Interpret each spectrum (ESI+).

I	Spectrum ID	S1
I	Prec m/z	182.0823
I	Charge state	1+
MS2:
68.083=5,
91.055=13 (C7H7+ (C2H5NO3 lost)),
92.059=5,
95.051=8 (C6H7O+ (C3H5NO2 lost)),
103.054=7 (C8H7+ (CH5NO3 lost)),
107.050=18 (C7H7O+ (C2H5NO2 lost)),
109.066=3 (C7H9O+ (C2H3NO2 lost)),
115.994=5,
118.063=7,
119.050=26 (C8H7O+ (CH5NO2 lost)),
120.056=10,
123.044=29 (C7H7O2+ (C2H5NO lost)),
136.076=100 (C8H10NO+ (CH2O2 lost)),
137.080=15,
147.047=26,
153.099=5,
154.092=5,
162.969=3,
165.056=32 (C9H9O3+ (NH3 lost)),
166.059=8,
182.084=18
Call: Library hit: Tyrosine; C9H11NO3; [M+H]+; NC(Cc1ccc(O)cc1)C(=O)O. Isomers are not excluded. Elutes at 27 s.

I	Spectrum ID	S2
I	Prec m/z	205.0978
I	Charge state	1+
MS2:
106.993=6,
118.065=15 (C8H8N+ (C3H5NO2 lost)),
132.082=10 (C9H10N+ (C2H3NO2 lost)),
133.984=6,
136.945=8,
138.961=10,
146.060=25 (C9H8NO+ (C2H5NO lost)),
159.087=13,
164.928=7,
164.971=8,
165.978=6,
166.939=7,
166.961=12,
172.971=7,
174.986=7,
179.929=7,
183.977=7,
184.968=25,
188.070=100 (C11H10NO2+ (NH3 lost)),
192.043=7,
200.945=7,
201.970=6
Call: C11H13N2O2+; most likely C11H12N2O2 as [M+H]+. No structure assigned. Elutes at 110 s.
Ranked candidates for C11H12N2O2 [M+H]+: Tryptophan, NC(Cc1c[nH]c2ccccc12)C(=O)O 26%; other 74%

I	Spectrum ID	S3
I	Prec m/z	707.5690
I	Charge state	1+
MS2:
95.086=7 (C7H11+),
109.100=8 (C8H13+),
184.077=14 (C12H10NO+),
298.311=13 (C19H40NO+),
322.313=12 (C21H40NO+),
323.313=12,
336.155=6,
340.319=28 (C21H42NO2+),
341.328=7,
396.264=7,
435.382=7,
548.542=20 (C36H70NO2+ (C2H10NO5P lost)),
549.540=9,
566.550=100 (C36H72NO3+ (C2H8NO4P lost)),
566.638=8,
566.686=6,
567.558=58,
568.551=14,
652.372=7,
678.429=7,
705.464=7,
707.565=24 (C38H80N2O7P+ (precursor))
Call: Ion formula C38H80N2O7P+; adduct and structure open. Class: Organic phosphoric acids and derivatives. Elutes at 531 s.

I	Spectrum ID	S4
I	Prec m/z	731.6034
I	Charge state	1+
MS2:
125.001=7 (C2H6O4P+),
184.075=100,
185.084=6,
305.979=8,
360.745=9,
393.295=5,
588.517=6,
727.510=7,
728.029=6,
728.527=6,
729.534=7,
731.599=12 (C41H84N2O6P+ (precursor))
Call: [M+H]+ of SM 36:1;O2, C41H83N2O6P (rule-based lipid annotation). Elutes at 596 s.

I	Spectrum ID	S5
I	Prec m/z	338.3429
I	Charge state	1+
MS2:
109.104=7,
149.134=5 (C11H17+ (C11H27NO lost)),
303.302=19 (C22H39+ (H2O + NH3 lost)),
321.315=31 (C22H41O+ (NH3 lost)),
322.318=17,
338.341=100 (C22H44NO+ (precursor))
Call: Ion formula C22H44NO+; adduct and structure open. Elutes at 662 s.

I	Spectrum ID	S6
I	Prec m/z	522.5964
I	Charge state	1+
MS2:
254.247=1,
255.255=1,
268.306=1,
270.154=1,
270.319=11 (C18H40N+),
271.316=1,
282.315=1 (C19H40N+),
300.888=1,
304.858=1,
322.866=2,
340.889=1,
343.204=1,
391.831=1,
458.837=1,
520.371=1,
520.582=2,
522.598=100 (C36H76N+ (precursor))
Call: Ion formula C36H76N+; adduct and structure open. Elutes at 672 s.

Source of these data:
Mass spectrometer: maXis
Preparation in this study: Tooth scrapings extracted with 2:1:1 methanol-acetonitrile-water, sonicated, dried, redissolved in 80% methanol; UPLC Kinetex C18, maXis Q-TOF, positive ESI, m/z 50-2000, data-dependent MS/MS.
Clinical group: chronic periodontitis
Time: month 3 (visit 3)
Method: C18 reversed-phase UPLC, maXis Q-TOF, positive ESI
Data set: Periodontitis
